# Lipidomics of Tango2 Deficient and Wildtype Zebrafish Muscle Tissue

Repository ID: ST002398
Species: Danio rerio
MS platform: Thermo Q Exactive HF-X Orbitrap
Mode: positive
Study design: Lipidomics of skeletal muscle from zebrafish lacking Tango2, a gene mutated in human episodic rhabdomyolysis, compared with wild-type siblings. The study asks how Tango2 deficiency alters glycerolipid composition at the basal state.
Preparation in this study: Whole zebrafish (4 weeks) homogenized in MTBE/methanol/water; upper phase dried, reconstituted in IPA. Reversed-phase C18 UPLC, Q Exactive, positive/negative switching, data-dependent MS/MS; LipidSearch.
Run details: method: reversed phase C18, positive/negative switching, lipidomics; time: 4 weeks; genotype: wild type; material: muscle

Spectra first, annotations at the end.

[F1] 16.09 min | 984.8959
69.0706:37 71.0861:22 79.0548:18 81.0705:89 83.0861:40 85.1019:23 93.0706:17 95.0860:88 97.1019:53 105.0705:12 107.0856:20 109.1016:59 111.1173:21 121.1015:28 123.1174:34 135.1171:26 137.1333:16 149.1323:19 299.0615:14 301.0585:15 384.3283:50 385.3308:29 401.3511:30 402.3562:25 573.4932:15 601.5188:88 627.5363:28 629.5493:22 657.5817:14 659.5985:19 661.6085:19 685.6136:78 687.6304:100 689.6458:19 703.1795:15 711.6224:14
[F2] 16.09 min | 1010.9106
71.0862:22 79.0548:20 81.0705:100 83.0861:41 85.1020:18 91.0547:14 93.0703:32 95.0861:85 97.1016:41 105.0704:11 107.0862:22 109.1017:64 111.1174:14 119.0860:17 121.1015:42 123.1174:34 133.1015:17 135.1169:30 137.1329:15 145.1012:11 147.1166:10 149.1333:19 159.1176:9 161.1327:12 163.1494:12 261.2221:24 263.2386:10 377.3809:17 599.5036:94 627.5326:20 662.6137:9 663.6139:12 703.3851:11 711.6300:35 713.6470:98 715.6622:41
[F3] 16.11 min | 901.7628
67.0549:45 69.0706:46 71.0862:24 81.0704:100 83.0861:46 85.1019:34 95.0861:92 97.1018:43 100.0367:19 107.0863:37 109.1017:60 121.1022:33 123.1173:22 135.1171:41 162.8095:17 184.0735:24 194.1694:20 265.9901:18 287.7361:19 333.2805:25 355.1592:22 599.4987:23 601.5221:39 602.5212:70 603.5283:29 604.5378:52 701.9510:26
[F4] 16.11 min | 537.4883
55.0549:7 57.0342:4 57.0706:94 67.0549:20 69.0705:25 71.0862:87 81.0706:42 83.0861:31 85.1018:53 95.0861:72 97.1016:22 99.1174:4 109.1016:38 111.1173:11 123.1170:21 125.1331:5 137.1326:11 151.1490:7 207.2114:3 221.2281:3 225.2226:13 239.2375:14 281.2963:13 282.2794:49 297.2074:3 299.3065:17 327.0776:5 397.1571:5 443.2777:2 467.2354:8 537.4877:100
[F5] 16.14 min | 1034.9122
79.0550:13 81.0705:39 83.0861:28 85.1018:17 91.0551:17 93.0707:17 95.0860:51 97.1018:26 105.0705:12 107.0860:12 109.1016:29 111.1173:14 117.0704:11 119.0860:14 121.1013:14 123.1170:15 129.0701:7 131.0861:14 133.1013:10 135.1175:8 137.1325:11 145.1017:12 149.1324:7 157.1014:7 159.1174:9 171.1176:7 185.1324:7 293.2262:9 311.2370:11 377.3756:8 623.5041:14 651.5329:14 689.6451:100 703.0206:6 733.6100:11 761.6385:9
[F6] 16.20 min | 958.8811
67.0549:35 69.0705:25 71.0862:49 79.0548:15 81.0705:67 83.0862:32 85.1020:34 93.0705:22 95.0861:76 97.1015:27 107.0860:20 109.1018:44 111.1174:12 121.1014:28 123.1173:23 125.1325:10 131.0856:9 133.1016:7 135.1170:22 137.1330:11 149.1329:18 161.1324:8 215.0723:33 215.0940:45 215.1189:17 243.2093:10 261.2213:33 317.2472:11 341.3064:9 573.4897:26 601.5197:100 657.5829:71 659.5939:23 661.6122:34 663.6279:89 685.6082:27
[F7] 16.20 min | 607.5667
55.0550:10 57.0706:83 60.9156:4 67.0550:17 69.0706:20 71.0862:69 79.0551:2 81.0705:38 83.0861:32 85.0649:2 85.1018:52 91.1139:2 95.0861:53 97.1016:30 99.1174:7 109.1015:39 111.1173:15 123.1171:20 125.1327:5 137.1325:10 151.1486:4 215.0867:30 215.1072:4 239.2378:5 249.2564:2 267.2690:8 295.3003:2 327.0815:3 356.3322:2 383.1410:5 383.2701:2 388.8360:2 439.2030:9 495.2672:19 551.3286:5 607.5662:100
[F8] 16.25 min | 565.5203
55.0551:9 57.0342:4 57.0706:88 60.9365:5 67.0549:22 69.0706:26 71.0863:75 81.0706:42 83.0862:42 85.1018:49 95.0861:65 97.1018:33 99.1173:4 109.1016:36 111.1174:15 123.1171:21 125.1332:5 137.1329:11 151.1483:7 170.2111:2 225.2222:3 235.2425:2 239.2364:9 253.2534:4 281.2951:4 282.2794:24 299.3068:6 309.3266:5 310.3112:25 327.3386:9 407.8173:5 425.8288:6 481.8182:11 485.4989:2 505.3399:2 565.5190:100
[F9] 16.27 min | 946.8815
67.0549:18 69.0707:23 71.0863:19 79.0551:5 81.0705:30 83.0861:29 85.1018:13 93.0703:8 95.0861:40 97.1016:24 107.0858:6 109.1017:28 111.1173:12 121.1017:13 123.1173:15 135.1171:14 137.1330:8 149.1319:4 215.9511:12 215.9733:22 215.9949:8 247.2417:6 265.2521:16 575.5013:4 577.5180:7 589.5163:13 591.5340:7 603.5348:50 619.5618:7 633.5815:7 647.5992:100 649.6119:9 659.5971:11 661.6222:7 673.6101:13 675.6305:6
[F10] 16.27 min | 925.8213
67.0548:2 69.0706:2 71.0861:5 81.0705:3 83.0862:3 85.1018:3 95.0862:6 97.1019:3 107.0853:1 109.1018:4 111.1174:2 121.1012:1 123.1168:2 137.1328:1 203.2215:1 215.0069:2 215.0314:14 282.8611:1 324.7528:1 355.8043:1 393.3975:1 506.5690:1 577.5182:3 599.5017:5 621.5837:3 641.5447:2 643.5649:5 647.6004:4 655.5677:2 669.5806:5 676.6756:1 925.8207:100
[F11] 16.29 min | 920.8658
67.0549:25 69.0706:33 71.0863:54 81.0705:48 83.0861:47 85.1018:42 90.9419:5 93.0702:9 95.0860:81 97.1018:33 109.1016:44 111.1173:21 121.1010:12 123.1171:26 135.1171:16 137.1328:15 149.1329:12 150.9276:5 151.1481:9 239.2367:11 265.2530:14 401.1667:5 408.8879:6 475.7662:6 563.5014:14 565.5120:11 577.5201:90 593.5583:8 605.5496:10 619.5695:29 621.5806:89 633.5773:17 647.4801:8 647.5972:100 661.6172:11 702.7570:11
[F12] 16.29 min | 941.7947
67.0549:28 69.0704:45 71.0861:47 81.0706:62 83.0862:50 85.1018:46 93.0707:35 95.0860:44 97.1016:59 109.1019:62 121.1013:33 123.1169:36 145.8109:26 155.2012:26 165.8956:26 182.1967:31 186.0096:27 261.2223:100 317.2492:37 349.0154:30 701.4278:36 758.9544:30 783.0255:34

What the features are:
F1 (984.8959): The ion is C63H118NO6+. Class: Glycerolipids. (p = 1.00).
Annotated peaks: 689.6458 = C45H85O4+; 687.6304 = C45H83O4+; 685.6136 = C45H81O4+; 659.5985 = C43H79O4+; 657.5817 = C43H77O4+; 627.5363 = C41H71O4+; 601.5188 = C39H69O4+; 384.3283 = C26H42NO+; 149.1323 = C11H17+; 137.1333 = C10H17+; 135.1171 = C10H15+; 123.1174 = C9H15+; 121.1015 = C9H13+; 111.1173 = C8H15+; 109.1016 = C8H13+; 107.0856 = C8H11+; 105.0705 = C8H9+; 97.1019 = C7H13+; 95.0860 = C7H11+; 93.0706 = C7H9+; 85.1019 = C6H13+; 83.0861 = C6H11+; 81.0705 = C6H9+; 79.0548 = C6H7+; 71.0861 = C5H11+; 69.0706 = C5H9+
F2 (1010.9106): Lipid: TG 62:5 (C65H116O6, [M+NH4]+).
Annotated peaks: 715.6622 = C47H87O4+; 713.6470 = C47H85O4+; 711.6300 = C47H83O4+; 662.6137 = C42H80NO4+; 599.5036 = C39H67O4+; 377.3809 = C26H49O+; 263.2386 = C18H31O+; 261.2221 = C18H29O+; 163.1494 = C12H19+; 161.1327 = C12H17+; 159.1176 = C12H15+; 149.1333 = C11H17+; 147.1166 = C11H15+; 145.1012 = C11H13+; 137.1329 = C10H17+; 135.1169 = C10H15+; 133.1015 = C10H13+; 123.1174 = C9H15+; 121.1015 = C9H13+; 119.0860 = C9H11+; 111.1174 = C8H15+; 109.1017 = C8H13+; 107.0862 = C8H11+; 105.0704 = C8H9+; 97.1016 = C7H13+; 95.0861 = C7H11+; 93.0703 = C7H9+; 91.0547 = C7H7+; 85.1020 = C6H13+; 83.0861 = C6H11+; 81.0705 = C6H9+; 79.0548 = C6H7+; 71.0862 = C5H11+
F3 (901.7628): Best ion formula, uncertain: C55H106KO6+.
Annotated peaks: 333.2805 = C22H37O2+; 184.0735 = C9H12O4+•; 135.1171 = C10H15+; 123.1173 = C9H15+; 121.1022 = C9H13+; 109.1017 = C8H13+; 107.0863 = C8H11+; 97.1018 = C7H13+; 95.0861 = C7H11+; 85.1019 = C6H13+; 83.0861 = C6H11+; 81.0704 = C6H9+; 71.0862 = C5H11+; 69.0706 = C5H9+; 67.0549 = C5H7+
F4 (537.4883): Best ion formula, uncertain: C34H65O4+.
Annotated peaks: 537.4877 = precursor; 239.2375 = C16H31O+; 225.2226 = C15H29O+; 151.1490 = C11H19+; 137.1326 = C10H17+; 125.1331 = C9H17+; 123.1170 = C9H15+; 111.1173 = C8H15+; 109.1016 = C8H13+; 97.1016 = C7H13+; 95.0861 = C7H11+; 85.1018 = C6H13+; 83.0861 = C6H11+; 81.0706 = C6H9+; 71.0862 = C5H11+; 69.0705 = C5H9+; 67.0549 = C5H7+; 57.0706 = C4H9+; 55.0549 = C4H7+
F5 (1034.9122): Likely formula C67H116O6 ([M+NH4]+, ion C67H120NO6+). Class: Glycerolipids.
Annotated peaks: 689.6451 = C45H85O4+; 623.5041 = C41H67O4+; 311.2370 = C22H31O+; 185.1324 = C14H17+; 171.1176 = C13H15+; 159.1174 = C12H15+; 157.1014 = C12H13+; 149.1324 = C11H17+; 145.1017 = C11H13+; 137.1325 = C10H17+; 135.1175 = C10H15+; 133.1013 = C10H13+; 131.0861 = C10H11+; 129.0701 = C10H9+; 123.1170 = C9H15+; 121.1013 = C9H13+; 119.0860 = C9H11+; 117.0704 = C9H9+; 111.1173 = C8H15+; 109.1016 = C8H13+; 107.0860 = C8H11+; 105.0705 = C8H9+; 97.1018 = C7H13+; 95.0860 = C7H11+; 93.0707 = C7H9+; 91.0551 = C7H7+; 85.1018 = C6H13+; 83.0861 = C6H11+; 81.0705 = C6H9+; 79.0550 = C6H7+
F6 (958.8811): The ion is C61H116NO6+. Class: Glycerolipids.
Annotated peaks: 657.5829 = C43H77O4+; 601.5197 = C39H69O4+; 573.4897 = C37H65O4+; 341.3064 = C21H41O3+; 261.2213 = C18H29O+; 215.0940 = C13H13NO2+•; 161.1324 = C12H17+; 149.1329 = C11H17+; 137.1330 = C10H17+; 135.1170 = C10H15+; 133.1016 = C10H13+; 131.0856 = C10H11+; 125.1325 = C9H17+; 123.1173 = C9H15+; 121.1014 = C9H13+; 111.1174 = C8H15+; 109.1018 = C8H13+; 107.0860 = C8H11+; 97.1015 = C7H13+; 95.0861 = C7H11+; 93.0705 = C7H9+; 85.1020 = C6H13+; 83.0862 = C6H11+; 81.0705 = C6H9+; 79.0548 = C6H7+; 71.0862 = C5H11+; 69.0705 = C5H9+; 67.0549 = C5H7+
F7 (607.5667): The ion is C39H75O4+. Class: Glycerolipids.
Annotated peaks: 607.5662 = precursor; 267.2690 = C18H35O+; 239.2378 = C16H31O+; 151.1486 = C11H19+; 137.1325 = C10H17+; 125.1327 = C9H17+; 123.1171 = C9H15+; 111.1173 = C8H15+; 109.1015 = C8H13+; 99.1174 = C7H15+; 97.1016 = C7H13+; 95.0861 = C7H11+; 85.1018 = C6H13+; 83.0861 = C6H11+; 81.0705 = C6H9+; 71.0862 = C5H11+; 69.0706 = C5H9+; 67.0550 = C5H7+; 57.0706 = C4H9+; 55.0550 = C4H7+
F8 (565.5203): Best ion formula, uncertain: C36H69O4+.
Annotated peaks: 565.5190 = precursor; 253.2534 = C17H33O+; 151.1483 = C11H19+; 137.1329 = C10H17+; 125.1332 = C9H17+; 123.1171 = C9H15+; 111.1174 = C8H15+; 109.1016 = C8H13+; 97.1018 = C7H13+; 95.0861 = C7H11+; 85.1018 = C6H13+; 83.0862 = C6H11+; 81.0706 = C6H9+; 71.0863 = C5H11+; 69.0706 = C5H9+; 67.0549 = C5H7+; 57.0706 = C4H9+; 57.0342 = C3H5O+; 55.0551 = C4H7+
F9 (946.8815): [M+NH4]+ of TG 57:2, C60H112O6 (rule-based lipid annotation). Sum composition; the individual chains are not resolved.
Annotated peaks: 675.6305 = C44H83O4+; 659.5971 = C43H79O4+; 647.5992 = C42H79O4+; 633.5815 = C41H77O4+; 603.5348 = C39H71O4+; 137.1330 = C10H17+; 135.1171 = C10H15+; 123.1173 = C9H15+; 121.1017 = C9H13+; 111.1173 = C8H15+; 109.1017 = C8H13+; 107.0858 = C8H11+; 97.1016 = C7H13+; 95.0861 = C7H11+; 93.0703 = C7H9+; 85.1018 = C6H13+; 83.0861 = C6H11+; 81.0705 = C6H9+; 79.0551 = C6H7+; 71.0863 = C5H11+; 69.0707 = C5H9+; 67.0549 = C5H7+
F10 (925.8213): Best ion formula, uncertain: C58H110NaO6+.
Annotated peaks: 925.8207 = precursor; 669.5806 = C42H78NaO4+; 655.5677 = C41H76NaO4+; 647.6004 = C42H79O4+; 643.5649 = C40H76NaO4+; 599.5017 = C37H68NaO4+; 577.5182 = C35H70NaO4+; 137.1328 = C10H17+; 123.1168 = C9H15+; 121.1012 = C9H13+; 111.1174 = C8H15+; 109.1018 = C8H13+; 107.0853 = C8H11+; 97.1019 = C7H13+; 95.0862 = C7H11+; 85.1018 = C6H13+; 83.0862 = C6H11+; 81.0705 = C6H9+; 71.0861 = C5H11+; 69.0706 = C5H9+; 67.0548 = C5H7+
F11 (920.8658): Lipid: TG 55:1 (C58H110O6, [M+NH4]+).
Annotated peaks: 661.6172 = C43H81O4+; 647.5972 = C42H79O4+; 619.5695 = C40H75O4+; 577.5201 = C37H69O4+; 265.2530 = C18H33O+; 151.1481 = C11H19+; 149.1329 = C11H17+; 137.1328 = C10H17+; 135.1171 = C10H15+; 123.1171 = C9H15+; 121.1010 = C9H13+; 111.1173 = C8H15+; 109.1016 = C8H13+; 97.1018 = C7H13+; 95.0860 = C7H11+; 93.0702 = C7H9+; 85.1018 = C6H13+; 83.0861 = C6H11+; 81.0705 = C6H9+; 71.0863 = C5H11+; 69.0706 = C5H9+; 67.0549 = C5H7+
F12 (941.7947): Best ion formula, uncertain: C58H110KO6+.
Annotated peaks: 317.2492 = C21H33O2+; 261.2223 = C18H29O+; 123.1169 = C9H15+; 121.1013 = C9H13+; 109.1019 = C8H13+; 97.1016 = C7H13+; 95.0860 = C7H11+; 93.0707 = C7H9+; 85.1018 = C6H13+; 83.0862 = C6H11+; 81.0706 = C6H9+; 71.0861 = C5H11+; 69.0704 = C5H9+; 67.0549 = C5H7+
